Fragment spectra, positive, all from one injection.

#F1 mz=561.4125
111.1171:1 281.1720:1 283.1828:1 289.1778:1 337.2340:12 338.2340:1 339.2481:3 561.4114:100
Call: Not annotated.

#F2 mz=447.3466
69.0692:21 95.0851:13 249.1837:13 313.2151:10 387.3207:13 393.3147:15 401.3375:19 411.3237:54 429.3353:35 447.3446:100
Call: Composition C28H47O4+; not identified further. Class: Steroids and steroid derivatives. Confidence 0.99.
Peak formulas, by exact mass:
- 69.0692: C5H9+
- 95.0851: C7H11+
- 249.1837: C16H25O2+
- 393.3147: C28H41O+ (loss of 3 H2O)
- 411.3237: C28H43O2+ (loss of 2 H2O)
- 429.3353: C28H45O3+ (loss of H2O)
- 447.3446: C28H47O4+ (precursor)

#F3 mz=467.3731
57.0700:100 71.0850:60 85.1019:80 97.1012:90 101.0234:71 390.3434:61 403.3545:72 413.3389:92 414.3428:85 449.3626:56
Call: Tentative composition C28H51O5+. Confidence 0.89.
Peak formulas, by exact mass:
- 57.0700: C4H9+
- 71.0850: C5H11+
- 85.1019: C6H13+
- 97.1012: C7H13+
- 101.0234: C4H5O3+
- 403.3545: C27H47O2+ (loss of CH2O2 + H2O)
- 413.3389: C28H45O2+ (loss of 3 H2O)
- 449.3626: C28H49O4+ (loss of H2O)

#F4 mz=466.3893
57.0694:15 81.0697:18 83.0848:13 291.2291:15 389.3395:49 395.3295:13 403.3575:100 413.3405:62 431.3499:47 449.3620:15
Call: Composition C28H52NO4+; not identified further. Confidence 1.00.
Peak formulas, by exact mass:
- 57.0694: C4H9+
- 81.0697: C6H9+
- 83.0848: C6H11+
- 389.3395: C26H45O2+ (loss of C2H7NO2)
- 395.3295: C28H43O+ (loss of H9NO3)
- 403.3575: C27H47O2+ (loss of CH5NO2)
- 413.3405: C28H45O2+ (loss of 2 H2O + NH3)
- 431.3499: C28H47O3+ (loss of H2O + NH3)
- 449.3620: C28H49O4+ (loss of NH3)

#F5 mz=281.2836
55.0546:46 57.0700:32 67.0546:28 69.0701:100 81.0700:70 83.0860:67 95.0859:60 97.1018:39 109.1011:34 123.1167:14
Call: Composition C19H37O+; not identified further. Confidence 1.00.
Peak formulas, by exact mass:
- 55.0546: C4H7+
- 57.0700: C4H9+
- 67.0546: C5H7+
- 69.0701: C5H9+
- 81.0700: C6H9+
- 83.0860: C6H11+
- 95.0859: C7H11+
- 97.1018: C7H13+
- 109.1011: C8H13+
- 123.1167: C9H15+

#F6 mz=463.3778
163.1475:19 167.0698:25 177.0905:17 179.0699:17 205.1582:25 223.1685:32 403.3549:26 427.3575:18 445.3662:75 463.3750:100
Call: Composition C29H51O4+; not identified further. Confidence 0.96.
Peak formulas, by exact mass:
- 163.1475: C12H19+
- 167.0698: C9H11O3+
- 177.0905: C11H13O2+
- 179.0699: C10H11O3+
- 205.1582: C14H21O+
- 223.1685: C14H23O2+
- 403.3549: C27H47O2+ (loss of C2H4O2)
- 427.3575: C29H47O2+ (loss of 2 H2O)
- 445.3662: C29H49O3+ (loss of H2O)
- 463.3750: C29H51O4+ (precursor)

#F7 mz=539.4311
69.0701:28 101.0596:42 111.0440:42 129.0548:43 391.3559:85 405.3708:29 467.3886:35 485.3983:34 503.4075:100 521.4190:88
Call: Tentative composition C32H59O6+. Confidence 0.80.
Peak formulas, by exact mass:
- 69.0701: C5H9+
- 101.0596: C5H9O2+
- 111.0440: C6H7O2+
- 129.0548: C6H9O3+
- 391.3559: C26H47O2+
- 405.3708: C27H49O2+
- 467.3886: C32H51O2+ (loss of H8O4)
- 485.3983: C32H53O3+ (loss of 3 H2O)
- 503.4075: C32H55O4+ (loss of 2 H2O)
- 521.4190: C32H57O5+ (loss of H2O)

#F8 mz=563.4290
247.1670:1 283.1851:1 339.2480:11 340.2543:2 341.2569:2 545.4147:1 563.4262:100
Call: No annotation.

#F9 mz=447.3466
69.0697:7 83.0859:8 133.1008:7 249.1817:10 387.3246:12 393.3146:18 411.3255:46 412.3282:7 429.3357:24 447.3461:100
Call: Composition C28H47O4+; not identified further. Confidence 0.97.
Peak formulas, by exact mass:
- 69.0697: C5H9+
- 83.0859: C6H11+
- 133.1008: C10H13+
- 387.3246: C26H43O2+ (loss of C2H4O2)
- 393.3146: C28H41O+ (loss of 3 H2O)
- 411.3255: C28H43O2+ (loss of 2 H2O)
- 429.3357: C28H45O3+ (loss of H2O)
- 447.3461: C28H47O4+ (precursor)

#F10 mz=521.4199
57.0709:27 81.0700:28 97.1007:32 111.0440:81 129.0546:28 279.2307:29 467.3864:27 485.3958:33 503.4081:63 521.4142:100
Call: No annotation.

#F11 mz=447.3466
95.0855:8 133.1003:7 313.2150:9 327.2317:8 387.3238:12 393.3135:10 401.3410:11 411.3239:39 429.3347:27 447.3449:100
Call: Composition C28H47O4+; not identified further. Confidence 0.97.
Peak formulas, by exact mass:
- 95.0855: C7H11+
- 133.1003: C10H13+
- 387.3238: C26H43O2+ (loss of C2H4O2)
- 393.3135: C28H41O+ (loss of 3 H2O)
- 401.3410: C27H45O2+ (loss of CH2O2)
- 411.3239: C28H43O2+ (loss of 2 H2O)
- 429.3347: C28H45O3+ (loss of H2O)
- 447.3449: C28H47O4+ (precursor)

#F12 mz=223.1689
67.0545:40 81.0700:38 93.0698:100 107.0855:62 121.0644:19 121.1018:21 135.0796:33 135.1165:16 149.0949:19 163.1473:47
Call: Composition C14H23O2+; not identified further. Confidence 1.00.
Peak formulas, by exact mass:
- 67.0545: C5H7+
- 81.0700: C6H9+
- 93.0698: C7H9+
- 107.0855: C8H11+
- 121.0644: C8H9O+
- 121.1018: C9H13+
- 135.0796: C9H11O+ (loss of C5H12O)
- 135.1165: C10H15+ (loss of C4H8O2)
- 149.0949: C10H13O+ (loss of C4H10O)
- 163.1473: C12H19+ (loss of C2H4O2)

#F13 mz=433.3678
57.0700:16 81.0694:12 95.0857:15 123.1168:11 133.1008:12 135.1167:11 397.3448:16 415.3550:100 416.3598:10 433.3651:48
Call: Composition C28H49O3+; not identified further. Confidence 0.99.
Peak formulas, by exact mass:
- 57.0700: C4H9+
- 81.0694: C6H9+
- 95.0857: C7H11+
- 123.1168: C9H15+
- 133.1008: C10H13+
- 135.1167: C10H15+
- 397.3448: C28H45O+ (loss of 2 H2O)
- 415.3550: C28H47O2+ (loss of H2O)
- 433.3651: C28H49O3+ (precursor)

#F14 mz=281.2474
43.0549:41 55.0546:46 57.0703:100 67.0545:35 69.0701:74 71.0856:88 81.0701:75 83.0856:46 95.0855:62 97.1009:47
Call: Composition C18H33O2+; not identified further. Class: Fatty Acyls. Confidence 1.00.
Peak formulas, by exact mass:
- 43.0549: C3H7+
- 55.0546: C4H7+
- 57.0703: C4H9+
- 67.0545: C5H7+
- 69.0701: C5H9+
- 71.0856: C5H11+
- 81.0701: C6H9+
- 83.0856: C6H11+
- 95.0855: C7H11+
- 97.1009: C7H13+
Ranked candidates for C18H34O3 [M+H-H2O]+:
- 30% 10-Oxooctadecanoic acid, CCCCCCCCC(=O)CCCCCCCCC(=O)O
- 3% FA 18:1+1O, CCCCCCCCC1OC1CCCCCCCC(=O)O
- 67% other

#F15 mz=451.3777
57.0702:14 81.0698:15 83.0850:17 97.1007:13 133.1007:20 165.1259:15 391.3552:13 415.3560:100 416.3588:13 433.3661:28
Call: Composition C28H51O4+; not identified further. Confidence 0.90.
Peak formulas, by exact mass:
- 57.0702: C4H9+
- 81.0698: C6H9+
- 83.0850: C6H11+
- 97.1007: C7H13+
- 133.1007: C10H13+
- 391.3552: C26H47O2+ (loss of C2H4O2)
- 415.3560: C28H47O2+ (loss of 2 H2O)
- 433.3661: C28H49O3+ (loss of H2O)

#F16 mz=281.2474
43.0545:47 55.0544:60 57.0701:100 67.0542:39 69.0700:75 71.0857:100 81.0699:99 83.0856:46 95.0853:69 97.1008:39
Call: Composition C18H33O2+; not identified further. Class: Fatty Acyls. Confidence 1.00.
Peak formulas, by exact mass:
- 43.0545: C3H7+
- 55.0544: C4H7+
- 57.0701: C4H9+
- 67.0542: C5H7+
- 69.0700: C5H9+
- 71.0857: C5H11+
- 81.0699: C6H9+
- 83.0856: C6H11+
- 95.0853: C7H11+
- 97.1008: C7H13+
Ranked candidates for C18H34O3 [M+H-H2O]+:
- 30% 10-Oxooctadecanoic acid, CCCCCCCCC(=O)CCCCCCCCC(=O)O
- 3% FA 18:1+1O, CCCCCCCCC1OC1CCCCCCCC(=O)O
- 67% other

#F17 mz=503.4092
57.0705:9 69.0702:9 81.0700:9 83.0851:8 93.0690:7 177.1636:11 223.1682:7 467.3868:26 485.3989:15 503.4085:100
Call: Tentative composition C32H55O4+. Confidence 0.85.
Peak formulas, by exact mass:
- 57.0705: C4H9+
- 69.0702: C5H9+
- 81.0700: C6H9+
- 83.0851: C6H11+
- 93.0690: C7H9+
- 177.1636: C13H21+
- 223.1682: C14H23O2+
- 467.3868: C32H51O2+ (loss of 2 H2O)
- 485.3989: C32H53O3+ (loss of H2O)
- 503.4085: C32H55O4+ (precursor)

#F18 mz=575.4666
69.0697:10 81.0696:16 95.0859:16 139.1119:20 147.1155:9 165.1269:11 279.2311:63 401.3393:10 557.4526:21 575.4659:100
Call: Tentative composition C36H63O5+. Confidence 0.65.
Peak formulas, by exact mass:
- 69.0697: C5H9+
- 81.0696: C6H9+
- 95.0859: C7H11+
- 139.1119: C9H15O+
- 147.1155: C11H15+
- 165.1269: C11H17O+
- 279.2311: C18H31O2+
- 401.3393: C27H45O2+
- 557.4526: C36H61O4+ (loss of H2O)
- 575.4659: C36H63O5+ (precursor)

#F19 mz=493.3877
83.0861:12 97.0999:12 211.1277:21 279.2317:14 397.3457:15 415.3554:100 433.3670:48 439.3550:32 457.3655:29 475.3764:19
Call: Composition C30H53O5+; not identified further. Confidence 0.93.
Peak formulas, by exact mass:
- 83.0861: C6H11+
- 279.2317: C18H31O2+
- 397.3457: C28H45O+ (loss of C2H8O4)
- 415.3554: C28H47O2+ (loss of C2H6O3)
- 433.3670: C28H49O3+ (loss of C2H4O2)
- 439.3550: C30H47O2+ (loss of 3 H2O)
- 457.3655: C30H49O3+ (loss of 2 H2O)
- 475.3764: C30H51O4+ (loss of H2O)

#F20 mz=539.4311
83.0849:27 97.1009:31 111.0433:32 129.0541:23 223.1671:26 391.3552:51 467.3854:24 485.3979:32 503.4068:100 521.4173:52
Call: Tentative composition C32H59O6+. Confidence 0.79.
Peak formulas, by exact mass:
- 83.0849: C6H11+
- 97.1009: C7H13+
- 111.0433: C6H7O2+
- 129.0541: C6H9O3+
- 391.3552: C26H47O2+
- 467.3854: C32H51O2+ (loss of H8O4)
- 485.3979: C32H53O3+ (loss of 3 H2O)
- 503.4068: C32H55O4+ (loss of 2 H2O)
- 521.4173: C32H57O5+ (loss of H2O)

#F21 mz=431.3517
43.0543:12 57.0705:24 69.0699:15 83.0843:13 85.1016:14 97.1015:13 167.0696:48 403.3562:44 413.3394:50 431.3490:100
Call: Composition C28H47O3+; not identified further. Confidence 0.95.
Peak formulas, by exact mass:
- 43.0543: C3H7+
- 57.0705: C4H9+
- 69.0699: C5H9+
- 85.1016: C6H13+
- 97.1015: C7H13+
- 167.0696: C9H11O3+
- 403.3562: C27H47O2+ (loss of CO)
- 413.3394: C28H45O2+ (loss of H2O)
- 431.3490: C28H47O3+ (precursor)

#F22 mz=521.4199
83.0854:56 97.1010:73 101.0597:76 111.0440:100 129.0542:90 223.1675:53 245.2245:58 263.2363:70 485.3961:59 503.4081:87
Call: Tentative composition C32H57O5+. Another ion of the same compound would help confirm this. Confidence 0.85.
Peak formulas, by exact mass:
- 83.0854: C6H11+
- 97.1010: C7H13+
- 101.0597: C5H9O2+
- 111.0440: C6H7O2+
- 129.0542: C6H9O3+
- 263.2363: C18H31O+
- 485.3961: C32H53O3+ (loss of 2 H2O)
- 503.4081: C32H55O4+ (loss of H2O)

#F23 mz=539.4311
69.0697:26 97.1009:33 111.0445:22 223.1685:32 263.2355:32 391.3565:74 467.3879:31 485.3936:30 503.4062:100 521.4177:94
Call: Tentative composition C32H59O6+. Confidence 0.89.
Peak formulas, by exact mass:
- 69.0697: C5H9+
- 97.1009: C7H13+
- 111.0445: C6H7O2+
- 223.1685: C14H23O2+
- 263.2355: C18H31O+
- 391.3565: C26H47O2+
- 467.3879: C32H51O2+ (loss of H8O4)
- 503.4062: C32H55O4+ (loss of 2 H2O)
- 521.4177: C32H57O5+ (loss of H2O)

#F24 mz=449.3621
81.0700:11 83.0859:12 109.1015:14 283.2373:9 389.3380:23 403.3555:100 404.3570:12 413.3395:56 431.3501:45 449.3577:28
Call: Composition C28H49O4+; not identified further. Confidence 0.98.
Peak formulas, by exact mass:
- 81.0700: C6H9+
- 83.0859: C6H11+
- 109.1015: C8H13+
- 403.3555: C27H47O2+ (loss of CH2O2)
- 413.3395: C28H45O2+ (loss of 2 H2O)
- 431.3501: C28H47O3+ (loss of H2O)
- 449.3577: C28H49O4+ (precursor)

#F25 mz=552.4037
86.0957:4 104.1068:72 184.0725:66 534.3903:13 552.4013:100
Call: Level 3: LPC 20:0 | C28H58NO7P | [M+H]+.
Peak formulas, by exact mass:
- 86.0957: C5H12N+
- 104.1068: C5H14NO+
- 184.0725: C5H15NO4P+
- 534.3903: C28H57NO6P+ (loss of H2O)
- 552.4013: C28H59NO7P+ (precursor)

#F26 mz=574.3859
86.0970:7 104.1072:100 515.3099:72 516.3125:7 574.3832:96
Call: Likely formula C28H58NO7P ([M+Na]+, ion C28H58NNaO7P+). Confidence 0.98.
Peak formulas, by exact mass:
- 86.0970: C5H12N+
- 104.1072: C5H14NO+
- 515.3099: C25H49NaO7P+ (loss of C3H9N)
- 574.3832: C28H58NNaO7P+ (precursor)

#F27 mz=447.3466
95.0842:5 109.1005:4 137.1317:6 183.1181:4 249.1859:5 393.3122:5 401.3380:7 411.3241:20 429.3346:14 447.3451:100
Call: Composition C28H47O4+; not identified further. Confidence 0.98.
Peak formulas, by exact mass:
- 109.1005: C8H13+
- 137.1317: C10H17+
- 411.3241: C28H43O2+ (loss of 2 H2O)
- 429.3346: C28H45O3+ (loss of H2O)
- 447.3451: C28H47O4+ (precursor)

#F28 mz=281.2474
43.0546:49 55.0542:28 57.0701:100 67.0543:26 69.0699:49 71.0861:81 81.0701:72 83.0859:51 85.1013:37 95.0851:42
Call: Composition C18H33O2+; not identified further. Confidence 1.00.
Peak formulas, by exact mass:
- 43.0546: C3H7+
- 55.0542: C4H7+
- 57.0701: C4H9+
- 67.0543: C5H7+
- 69.0699: C5H9+
- 71.0861: C5H11+
- 81.0701: C6H9+
- 83.0859: C6H11+
- 85.1013: C6H13+
- 95.0851: C7H11+

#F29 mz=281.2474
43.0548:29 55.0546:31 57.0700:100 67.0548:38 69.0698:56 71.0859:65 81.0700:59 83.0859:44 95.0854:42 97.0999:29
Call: Composition C18H33O2+; not identified further. Confidence 1.00.
Peak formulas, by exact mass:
- 43.0548: C3H7+
- 55.0546: C4H7+
- 57.0700: C4H9+
- 67.0548: C5H7+
- 69.0698: C5H9+
- 71.0859: C5H11+
- 81.0700: C6H9+
- 83.0859: C6H11+
- 95.0854: C7H11+

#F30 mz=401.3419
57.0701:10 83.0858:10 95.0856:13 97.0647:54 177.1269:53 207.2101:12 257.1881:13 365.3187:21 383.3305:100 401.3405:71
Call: Formula C27H44O2, ion [M+H]+. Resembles 7-alpha-hydroxy-4-cholesten-3-one (CC(C)CCCC(C)C1CCC2C3C(O)CC4=CC(=O)CCC4(C)C3CCC12C) but not peak for peak; possibly an isomer. Ambiguous: 7alpha-Hydroxy-4-cholesten-3-one (CC(C)CCCC(C)C1CCC2C3C(O)C=C4CC(=O)CCC4(C)C3CCC12C) fits too.
Peak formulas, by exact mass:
- 83.0858: C6H11+
- 95.0856: C7H11+
- 97.0647: C6H9O+
- 177.1269: C12H17O+
- 207.2101: C15H27+
- 365.3187: C27H41+ (loss of 2 H2O)
- 383.3305: C27H43O+ (loss of H2O)
- 401.3405: C27H45O2+ (precursor)

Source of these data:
Sample origin: Homo sapiens
Acquired on: 6545 Q-TOF LC/MS
Title: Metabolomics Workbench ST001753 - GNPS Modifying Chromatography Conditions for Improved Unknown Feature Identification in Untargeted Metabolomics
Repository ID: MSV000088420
